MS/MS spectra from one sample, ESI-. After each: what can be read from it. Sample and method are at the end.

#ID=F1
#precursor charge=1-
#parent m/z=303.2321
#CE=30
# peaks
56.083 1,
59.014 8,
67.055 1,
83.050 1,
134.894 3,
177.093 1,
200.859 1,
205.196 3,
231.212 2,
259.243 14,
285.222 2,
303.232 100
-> Ion formula C20H31O2-; adduct and structure open. Class: Fatty Acyls. May be an in-source fragment. (p = 1.00). tR 6.7 min.
Assigned peaks: m/z 303.232 C20H31O2- precursor; m/z 285.222 C20H29O- loss of H2O; m/z 259.243 C19H31- loss of CO2; m/z 231.212 C17H27- loss of C3H4O2; m/z 205.196 C15H25- loss of C5H6O2; m/z 177.093 C11H13O2-; m/z 83.050 C5H7O-; m/z 67.055 C5H7-; m/z 59.014 C2H3O2-

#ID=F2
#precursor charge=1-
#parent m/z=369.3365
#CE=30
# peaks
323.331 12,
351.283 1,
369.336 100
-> Ion formula C23H45O3-; adduct and structure open. (p = 1.00). tR 6.8 min.
Assigned peaks: m/z 369.336 C23H45O3- precursor; m/z 323.331 C22H43O- loss of CH2O2

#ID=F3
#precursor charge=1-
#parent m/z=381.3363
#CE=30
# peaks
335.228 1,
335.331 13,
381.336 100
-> Ion formula C24H45O3-; adduct and structure open. (p = 1.00). tR 7.1 min.
Assigned peaks: m/z 381.336 C24H45O3- precursor; m/z 335.331 C23H43O- loss of CH2O2

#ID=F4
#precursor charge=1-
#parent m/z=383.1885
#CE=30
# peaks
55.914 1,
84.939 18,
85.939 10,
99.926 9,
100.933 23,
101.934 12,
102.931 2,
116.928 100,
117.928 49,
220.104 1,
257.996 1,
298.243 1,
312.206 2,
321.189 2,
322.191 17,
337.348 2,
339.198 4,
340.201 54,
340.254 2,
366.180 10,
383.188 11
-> Not annotated. tR 6.8 min.

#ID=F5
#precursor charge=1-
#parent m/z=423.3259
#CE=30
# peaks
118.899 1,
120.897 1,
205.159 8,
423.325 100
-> C29H43O2-; most likely C29H44O2 as [M-H]-. No structure assigned. (p = 0.95). tR 6.7 min.
Assigned peaks: m/z 423.325 C29H43O2- precursor; m/z 205.159 C14H21O-
Chance of each structure for C29H44O2 [M-H]-: CC(C)(C)c1cc(Cc2cc(C(C)(C)C)cc(C(C)(C)C)c2O)c(O)c(C(C)(C)C)c1, p=0.25; CC(C)(C)CC(C)(C)c1ccc(O)c(Cc2cc(C(C)(C)CC(C)(C)C)ccc2O)c1, p=0.07; Antioxidant 702, CC(C)(C)c1cc(Cc2cc(C(C)(C)C)c(O)c(C(C)(C)C)c2)cc(C(C)(C)C)c1O, p=0.06; CC(C)(C)c1cc(O)c(Cc2c(O)cc(C(C)(C)C)cc2C(C)(C)C)c(C(C)(C)C)c1, p=0.06; none of these, p=0.56

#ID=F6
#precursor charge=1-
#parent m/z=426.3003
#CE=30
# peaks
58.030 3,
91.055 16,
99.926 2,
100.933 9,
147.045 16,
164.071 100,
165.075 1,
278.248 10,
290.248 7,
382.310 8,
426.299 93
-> Ion formula C27H40NO3-; adduct and structure open. (p = 1.00). tR 6.6 min.
Assigned peaks: m/z 426.299 C27H40NO3- precursor; m/z 382.310 C26H40NO- loss of CO2; m/z 290.248 C19H32NO-; m/z 278.248 C18H32NO-; m/z 164.071 C9H10NO2-; m/z 147.045 C9H7O2-; m/z 91.055 C7H7-

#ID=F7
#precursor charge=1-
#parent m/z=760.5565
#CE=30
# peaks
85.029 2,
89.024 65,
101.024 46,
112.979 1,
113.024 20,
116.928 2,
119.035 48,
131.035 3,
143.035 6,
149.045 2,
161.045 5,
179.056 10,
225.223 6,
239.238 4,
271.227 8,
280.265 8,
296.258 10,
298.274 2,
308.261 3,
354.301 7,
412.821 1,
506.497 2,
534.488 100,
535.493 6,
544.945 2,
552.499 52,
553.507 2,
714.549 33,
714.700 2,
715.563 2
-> Ion formula C41H78NO11-; adduct and structure open. (p = 0.99). tR 6.7 min.
Assigned peaks: m/z 552.499 C34H66NO4-; m/z 534.488 C34H64NO3-; m/z 354.301 C21H40NO3-; m/z 296.258 C18H34NO2-; m/z 280.265 C18H34NO-; m/z 271.227 C16H31O3-; m/z 179.056 C6H11O6-; m/z 161.045 C6H9O5-; m/z 143.035 C6H7O4-; m/z 119.035 C4H7O4-; m/z 113.024 C5H5O3-; m/z 101.024 C4H5O3-; m/z 89.024 C3H5O3-

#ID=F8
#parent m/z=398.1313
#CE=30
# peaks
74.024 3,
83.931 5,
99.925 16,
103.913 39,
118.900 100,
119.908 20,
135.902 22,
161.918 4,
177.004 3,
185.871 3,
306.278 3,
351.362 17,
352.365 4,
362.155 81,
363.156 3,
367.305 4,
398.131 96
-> Not annotated. tR 6.8 min.

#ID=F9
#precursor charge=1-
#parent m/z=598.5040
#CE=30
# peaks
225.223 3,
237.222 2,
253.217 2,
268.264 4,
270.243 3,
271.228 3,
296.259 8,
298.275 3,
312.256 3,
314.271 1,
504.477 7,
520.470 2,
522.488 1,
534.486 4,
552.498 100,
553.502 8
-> Ion formula C35H68NO6-; adduct and structure open. (p = 1.00). tR 7.0 min.
Assigned peaks: m/z 552.498 C34H66NO4- loss of CH2O2; m/z 504.477 C33H62NO2- loss of C2H6O4; m/z 296.259 C18H34NO2-; m/z 268.264 C17H34NO-

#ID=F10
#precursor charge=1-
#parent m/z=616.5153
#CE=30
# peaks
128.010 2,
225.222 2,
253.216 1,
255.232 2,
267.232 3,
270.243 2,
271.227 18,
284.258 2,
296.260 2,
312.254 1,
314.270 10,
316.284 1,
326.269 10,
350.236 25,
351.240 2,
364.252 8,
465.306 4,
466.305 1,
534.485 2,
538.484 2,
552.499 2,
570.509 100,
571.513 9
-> Ion formula C35H70NO7-; adduct and structure open. (p = 0.99). tR 7.1 min.
Assigned peaks: m/z 570.509 C34H68NO5- loss of CH2O2; m/z 326.269 C19H36NO3-; m/z 314.270 C18H36NO3-; m/z 271.227 C16H31O3-

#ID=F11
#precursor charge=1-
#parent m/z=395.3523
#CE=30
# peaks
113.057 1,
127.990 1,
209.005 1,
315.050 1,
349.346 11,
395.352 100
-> Ion formula C25H47O3-; adduct and structure open. Class: Fatty Acyls. (p = 0.97). tR 7.0 min.
Assigned peaks: m/z 395.352 C25H47O3- precursor; m/z 349.346 C24H45O- loss of CH2O2

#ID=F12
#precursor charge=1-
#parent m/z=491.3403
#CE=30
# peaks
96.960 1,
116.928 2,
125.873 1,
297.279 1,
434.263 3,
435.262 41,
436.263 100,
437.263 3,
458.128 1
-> No confident match or formula. tR 7.0 min.

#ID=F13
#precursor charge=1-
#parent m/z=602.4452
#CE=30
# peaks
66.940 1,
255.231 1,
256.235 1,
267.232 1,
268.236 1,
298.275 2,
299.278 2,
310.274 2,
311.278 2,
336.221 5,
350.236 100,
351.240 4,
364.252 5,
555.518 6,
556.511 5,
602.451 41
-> C33H64NO6S-; most likely C33H65NO6S as [M-H]-. No structure assigned. Class: Fatty Acyls. (p = 0.92). tR 6.8 min.
Assigned peaks: m/z 602.451 C33H64NO6S- precursor; m/z 364.252 C18H38NO4S-; m/z 350.236 C17H36NO4S-; m/z 336.221 C16H34NO4S-

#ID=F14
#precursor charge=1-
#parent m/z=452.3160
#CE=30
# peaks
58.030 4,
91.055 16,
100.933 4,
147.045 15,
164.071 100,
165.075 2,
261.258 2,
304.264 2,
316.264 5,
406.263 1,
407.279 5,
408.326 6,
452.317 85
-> Ion formula C29H42NO3-; adduct and structure open. (p = 0.99). tR 6.8 min.
Assigned peaks: m/z 452.317 C29H42NO3- precursor; m/z 408.326 C28H42NO- loss of CO2; m/z 316.264 C21H34NO-; m/z 164.071 C9H10NO2-; m/z 147.045 C9H7O2-; m/z 91.055 C7H7-; m/z 58.030 C2H4NO-

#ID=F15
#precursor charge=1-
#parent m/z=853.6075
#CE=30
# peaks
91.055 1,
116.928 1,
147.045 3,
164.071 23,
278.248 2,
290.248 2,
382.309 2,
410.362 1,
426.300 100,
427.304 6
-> Ion formula C54H81N2O6-; adduct and structure open. (p = 0.91). tR 6.7 min.
Assigned peaks: m/z 426.300 C27H40NO3-; m/z 164.071 C9H10NO2-

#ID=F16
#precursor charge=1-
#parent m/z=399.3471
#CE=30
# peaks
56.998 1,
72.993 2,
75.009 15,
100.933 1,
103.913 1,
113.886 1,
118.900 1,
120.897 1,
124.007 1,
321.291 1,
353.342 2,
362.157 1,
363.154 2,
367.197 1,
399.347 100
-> Ion formula C24H47O4-; adduct and structure open. (p = 0.99). tR 6.8 min.
Assigned peaks: m/z 399.347 C24H47O4- precursor; m/z 353.342 C23H45O2- loss of CH2O2; m/z 75.009 C2H3O3-; m/z 72.993 C2HO3-; m/z 56.998 C2HO2-

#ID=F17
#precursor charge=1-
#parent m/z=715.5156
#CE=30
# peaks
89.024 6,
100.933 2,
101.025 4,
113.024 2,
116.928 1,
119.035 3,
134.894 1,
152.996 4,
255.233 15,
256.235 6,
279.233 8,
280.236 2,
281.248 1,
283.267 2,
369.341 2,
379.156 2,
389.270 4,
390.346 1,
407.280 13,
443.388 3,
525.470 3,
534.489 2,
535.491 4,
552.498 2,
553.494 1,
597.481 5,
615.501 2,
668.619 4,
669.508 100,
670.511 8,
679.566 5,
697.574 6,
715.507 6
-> Ion formula C43H71O8-; adduct and structure open. (p = 0.96). tR 6.8 min.
Assigned peaks: m/z 715.507 C43H71O8- precursor; m/z 669.508 C42H69O6- loss of CH2O2; m/z 407.280 C24H39O5-; m/z 389.270 C24H37O4-; m/z 279.233 C18H31O2-; m/z 255.233 C16H31O2-; m/z 89.024 C3H5O3-

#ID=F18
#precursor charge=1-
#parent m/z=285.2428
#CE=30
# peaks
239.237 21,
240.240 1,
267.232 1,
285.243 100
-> Ion formula C17H33O3-; adduct and structure open. Class: Fatty Acyls. (p = 1.00). tR 6.8 min.
Assigned peaks: m/z 285.243 C17H33O3- precursor; m/z 239.237 C16H31O- loss of CH2O2

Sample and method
Source: Mus musculus
Acquired on: Thermo Orbitrap Exploris 120
Strain: C57BL/6J
Time: 8 weeks
Extract: 80% methanol-water
Dose: 0 mg/kg
Treatment: saline control (gavage)
Material: ileal contents
Project: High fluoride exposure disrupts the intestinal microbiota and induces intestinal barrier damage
